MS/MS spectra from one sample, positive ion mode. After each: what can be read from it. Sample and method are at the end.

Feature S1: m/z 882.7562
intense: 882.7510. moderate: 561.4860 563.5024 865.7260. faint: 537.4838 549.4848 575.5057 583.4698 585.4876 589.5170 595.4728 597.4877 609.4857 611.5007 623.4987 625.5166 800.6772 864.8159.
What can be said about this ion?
Composition C56H100NO6+; not identified further. Likely class: Glycerolipids. RT 607 s.
Peaks:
- 561.4860: C36H65O4+
- 563.5024: C36H67O4+
- 575.5057: C37H67O4+
- 583.4698: C38H63O4+
- 585.4876: C38H65O4+
- 589.5170: C38H69O4+
- 595.4728: C39H63O4+
- 597.4877: C39H65O4+
- 609.4857: C40H65O4+
- 611.5007: C40H67O4+
- 625.5166: C41H69O4+
- 800.6772: C50H90NO6+ (C6H10 lost)
- 865.7260: C56H97O6+ (NH3 lost)
- 882.7510: C56H100NO6+ (precursor)

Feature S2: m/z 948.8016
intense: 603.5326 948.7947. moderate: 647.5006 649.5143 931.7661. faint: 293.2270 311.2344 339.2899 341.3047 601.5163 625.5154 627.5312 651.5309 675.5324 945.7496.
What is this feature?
Level 4: C61H106NO6+. RT 625 s.
Peaks:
- 341.3047: C21H41O3+
- 603.5326: C39H71O4+
- 647.5006: C43H67O4+
- 948.7947: C61H106NO6+ (precursor)

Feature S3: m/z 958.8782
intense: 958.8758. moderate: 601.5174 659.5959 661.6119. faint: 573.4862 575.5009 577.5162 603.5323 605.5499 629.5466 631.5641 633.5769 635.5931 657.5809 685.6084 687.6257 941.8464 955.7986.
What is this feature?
Composition C61H116NO6+; not identified further. Likely class: Glycerolipids. RT 670 s.
Peaks:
- 573.4862: C37H65O4+
- 575.5009: C37H67O4+
- 601.5174: C39H69O4+
- 603.5323: C39H71O4+
- 605.5499: C39H73O4+
- 631.5641: C41H75O4+
- 657.5809: C43H77O4+
- 659.5959: C43H79O4+
- 661.6119: C43H81O4+
- 687.6257: C45H83O4+
- 958.8758: C61H116NO6+ (precursor)

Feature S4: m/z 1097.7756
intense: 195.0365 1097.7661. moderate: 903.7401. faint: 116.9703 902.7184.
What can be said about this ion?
No annotation. RT 608 s.

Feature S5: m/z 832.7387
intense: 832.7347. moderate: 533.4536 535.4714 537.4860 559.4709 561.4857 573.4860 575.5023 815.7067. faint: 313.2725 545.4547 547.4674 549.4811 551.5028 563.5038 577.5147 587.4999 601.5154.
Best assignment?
Composition C52H98NO6+; not identified further. Likely class: Glycerolipids. RT 609 s.
Peaks:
- 313.2725: C19H37O3+
- 535.4714: C34H63O4+
- 537.4860: C34H65O4+
- 545.4547: C35H61O4+
- 551.5028: C35H67O4+
- 559.4709: C36H63O4+
- 561.4857: C36H65O4+
- 563.5038: C36H67O4+
- 573.4860: C37H65O4+
- 575.5023: C37H67O4+
- 832.7347: C52H98NO6+ (precursor)

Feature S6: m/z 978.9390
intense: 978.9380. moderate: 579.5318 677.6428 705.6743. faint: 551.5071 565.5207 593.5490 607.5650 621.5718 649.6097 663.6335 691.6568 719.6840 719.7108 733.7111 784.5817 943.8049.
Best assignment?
[M+NH4]+ of TG 59:0, C62H120O6 (rule-based lipid annotation). RT 724 s.
Peaks:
- 551.5071: C35H67O4+
- 565.5207: C36H69O4+
- 579.5318: C37H71O4+
- 593.5490: C38H73O4+
- 607.5650: C39H75O4+
- 649.6097: C42H81O4+
- 663.6335: C43H83O4+
- 677.6428: C44H85O4+
- 691.6568: C45H87O4+
- 705.6743: C46H89O4+
- 733.7111: C48H93O4+
- 978.9380: C62H124NO6+ (precursor)

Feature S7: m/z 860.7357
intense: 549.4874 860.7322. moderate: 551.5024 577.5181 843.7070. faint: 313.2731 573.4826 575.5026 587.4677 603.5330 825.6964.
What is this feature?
Likely formula C53H94O7 ([M+NH4]+, ion C53H98NO7+). RT 586 s.
Peaks:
- 549.4874: C35H65O4+
- 551.5024: C35H67O4+
- 575.5026: C37H67O4+
- 577.5181: C37H69O4+
- 587.4677: C37H63O5+
- 843.7070: C53H95O7+ (NH3 lost)
- 860.7322: C53H98NO7+ (precursor)

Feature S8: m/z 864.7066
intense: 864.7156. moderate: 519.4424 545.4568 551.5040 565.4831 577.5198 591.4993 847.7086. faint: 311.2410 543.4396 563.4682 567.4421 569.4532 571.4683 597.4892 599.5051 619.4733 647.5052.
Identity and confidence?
Composition C55H94NO6+; not identified further. Likely class: Glycerolipids. RT 574 s.
Peaks:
- 519.4424: C33H59O4+
- 543.4396: C35H59O4+
- 545.4568: C35H61O4+
- 551.5040: C35H67O4+
- 563.4682: C35H63O5+
- 565.4831: C35H65O5+
- 567.4421: C37H59O4+
- 577.5198: C37H69O4+
- 591.4993: C37H67O5+
- 597.4892: C39H65O4+
- 599.5051: C39H67O4+
- 619.4733: C41H63O4+
- 647.5052: C43H67O4+
- 847.7086: C55H93NO5+•
- 864.7156: C55H94NO6+ (precursor)

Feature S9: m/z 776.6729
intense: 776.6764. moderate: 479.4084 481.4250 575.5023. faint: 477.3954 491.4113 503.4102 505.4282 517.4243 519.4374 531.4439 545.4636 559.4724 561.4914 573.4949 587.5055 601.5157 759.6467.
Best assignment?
Composition C48H90NO6+; not identified further. Likely class: Glycerolipids. RT 573 s.
Peaks:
- 477.3954: C30H53O4+
- 479.4084: C30H55O4+
- 481.4250: C30H57O4+
- 491.4113: C31H55O4+
- 503.4102: C32H55O4+
- 505.4282: C32H57O4+
- 517.4243: C33H57O4+
- 531.4439: C34H59O4+
- 559.4724: C36H63O4+
- 561.4914: C36H65O4+
- 575.5023: C37H67O4+
- 587.5055: C38H67O4+
- 759.6467: C48H87O6+ (NH3 lost)
- 776.6764: C48H90NO6+ (precursor)

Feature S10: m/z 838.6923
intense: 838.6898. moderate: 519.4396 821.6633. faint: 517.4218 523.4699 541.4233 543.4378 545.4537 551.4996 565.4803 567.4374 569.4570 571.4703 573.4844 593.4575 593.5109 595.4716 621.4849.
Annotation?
Level 3: TG 50:7 | C53H88O6 | [M+NH4]+. RT 566 s.
Peaks:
- 519.4396: C33H59O4+
- 523.4699: C33H63O4+
- 541.4233: C35H57O4+
- 545.4537: C35H61O4+
- 565.4803: C35H65O5+
- 569.4570: C37H61O4+
- 571.4703: C37H63O4+
- 593.4575: C39H61O4+
- 595.4716: C39H63O4+
- 621.4849: C41H65O4+
- 821.6633: C53H89O6+ (NH3 lost)
- 838.6898: C53H92NO6+ (precursor)

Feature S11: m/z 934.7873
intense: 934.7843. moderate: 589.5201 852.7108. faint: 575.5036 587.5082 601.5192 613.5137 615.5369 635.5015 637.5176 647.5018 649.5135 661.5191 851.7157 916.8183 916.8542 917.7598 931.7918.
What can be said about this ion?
Composition C60H104NO6+; not identified further. RT 612 s.
Peaks:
- 575.5036: C37H67O4+
- 589.5201: C38H69O4+
- 601.5192: C39H69O4+
- 615.5369: C40H71O4+
- 635.5015: C42H67O4+
- 637.5176: C42H69O4+
- 647.5018: C43H67O4+
- 661.5191: C44H69O4+
- 851.7157: C55H95O6+ (C5H9N lost)
- 852.7108: C54H94NO6+ (C6H10 lost)
- 917.7598: C60H101O6+ (NH3 lost)
- 934.7843: C60H104NO6+ (precursor)

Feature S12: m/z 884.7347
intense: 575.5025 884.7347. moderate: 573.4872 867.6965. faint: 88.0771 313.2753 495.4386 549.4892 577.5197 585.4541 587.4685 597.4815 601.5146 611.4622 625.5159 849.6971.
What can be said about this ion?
Composition C55H98NO7+; not identified further. RT 579 s.
Peaks:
- 549.4892: C35H65O4+
- 573.4872: C37H65O4+
- 575.5025: C37H67O4+
- 577.5197: C37H69O4+
- 625.5159: C41H69O4+
- 849.6971: C55H93O6+ (H2O + NH3 lost)
- 884.7347: C55H98NO7+ (precursor)

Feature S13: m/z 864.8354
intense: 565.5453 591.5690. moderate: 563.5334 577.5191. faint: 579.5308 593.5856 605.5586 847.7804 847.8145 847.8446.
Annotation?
Composition C55H110NO5+; not identified further. RT 678 s.
Peaks:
- 591.5690: C39H75O3+
- 593.5856: C39H77O3+
- 847.8145: C55H107O5+ (NH3 lost)

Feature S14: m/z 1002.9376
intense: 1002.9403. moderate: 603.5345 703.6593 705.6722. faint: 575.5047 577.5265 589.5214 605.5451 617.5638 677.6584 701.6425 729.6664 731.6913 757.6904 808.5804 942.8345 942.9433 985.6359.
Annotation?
Composition C64H124NO6+; not identified further. RT 712 s.
Peaks:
- 575.5047: C37H67O4+
- 589.5214: C38H69O4+
- 603.5345: C39H71O4+
- 701.6425: C46H85O4+
- 703.6593: C46H87O4+
- 705.6722: C46H89O4+
- 729.6664: C47H87NO4+•
- 731.6913: C48H91O4+
- 1002.9403: C64H124NO6+ (precursor)

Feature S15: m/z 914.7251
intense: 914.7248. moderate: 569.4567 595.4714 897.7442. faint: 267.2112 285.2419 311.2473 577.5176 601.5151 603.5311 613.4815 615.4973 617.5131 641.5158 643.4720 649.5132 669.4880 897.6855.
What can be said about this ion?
triacylglycerol; TG 56:11; C59H92O6; [M+NH4]+. RT 577 s.
Peaks:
- 267.2112: C20H27+
- 285.2419: C17H33O3+
- 569.4567: C37H61O4+
- 577.5176: C37H69O4+
- 595.4714: C39H63O4+
- 613.4815: C39H65O5+
- 615.4973: C39H67O5+
- 617.5131: C39H69O5+
- 641.5158: C41H69O5+
- 643.4720: C43H63O4+
- 669.4880: C45H65O4+
- 914.7248: C59H96NO6+ (precursor)

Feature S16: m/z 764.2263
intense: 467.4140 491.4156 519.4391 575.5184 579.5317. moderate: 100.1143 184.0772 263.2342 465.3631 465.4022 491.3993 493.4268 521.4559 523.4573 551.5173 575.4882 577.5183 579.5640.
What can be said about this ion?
Unknown. RT 593 s.

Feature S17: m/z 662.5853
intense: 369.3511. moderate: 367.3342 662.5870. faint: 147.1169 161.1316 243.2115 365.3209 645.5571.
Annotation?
Fragments are those of a cholesteryl ester. Mass fits CE 18:4, C45H72O2, as [M+NH4]+. RT 624 s.
Peaks:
- 365.3209: C27H41+
- 367.3342: C27H43+
- 369.3511: C27H45+
- 662.5870: C45H76NO2+ (precursor)

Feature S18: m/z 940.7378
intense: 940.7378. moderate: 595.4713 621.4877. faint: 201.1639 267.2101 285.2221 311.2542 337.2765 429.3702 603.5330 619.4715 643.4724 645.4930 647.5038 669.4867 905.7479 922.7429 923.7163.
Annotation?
Level 3: TG 58:12 | C61H94O6 | [M+NH4]+. RT 579 s.
Peaks:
- 201.1639: C15H21+
- 267.2101: C20H27+
- 285.2221: C20H29O+
- 595.4713: C39H63O4+
- 619.4715: C41H63O4+
- 621.4877: C41H65O4+
- 643.4724: C43H63O4+
- 647.5038: C43H67O4+
- 669.4867: C45H65O4+
- 923.7163: C61H95O6+ (NH3 lost)
- 940.7378: C61H98NO6+ (precursor)

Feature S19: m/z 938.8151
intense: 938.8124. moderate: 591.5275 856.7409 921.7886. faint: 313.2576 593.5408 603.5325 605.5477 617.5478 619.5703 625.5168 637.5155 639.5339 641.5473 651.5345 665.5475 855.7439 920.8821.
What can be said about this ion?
Composition C60H108NO6+; not identified further. Likely class: Glycerolipids. RT 635 s.
Peaks:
- 603.5325: C39H71O4+
- 605.5477: C39H73O4+
- 617.5478: C40H73O4+
- 625.5168: C41H69O4+
- 639.5339: C42H71O4+
- 641.5473: C42H73O4+
- 651.5345: C43H71O4+
- 665.5475: C44H73O4+
- 855.7439: C55H99O6+ (C5H9N lost)
- 856.7409: C54H98NO6+ (C6H10 lost)
- 921.7886: C60H105O6+ (NH3 lost)
- 938.8124: C60H108NO6+ (precursor)

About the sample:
Organism: Homo sapiens
Material: fasted plasma
Method: positive mode QTOF
Clinical group: bipolar disorder (type I)
Project: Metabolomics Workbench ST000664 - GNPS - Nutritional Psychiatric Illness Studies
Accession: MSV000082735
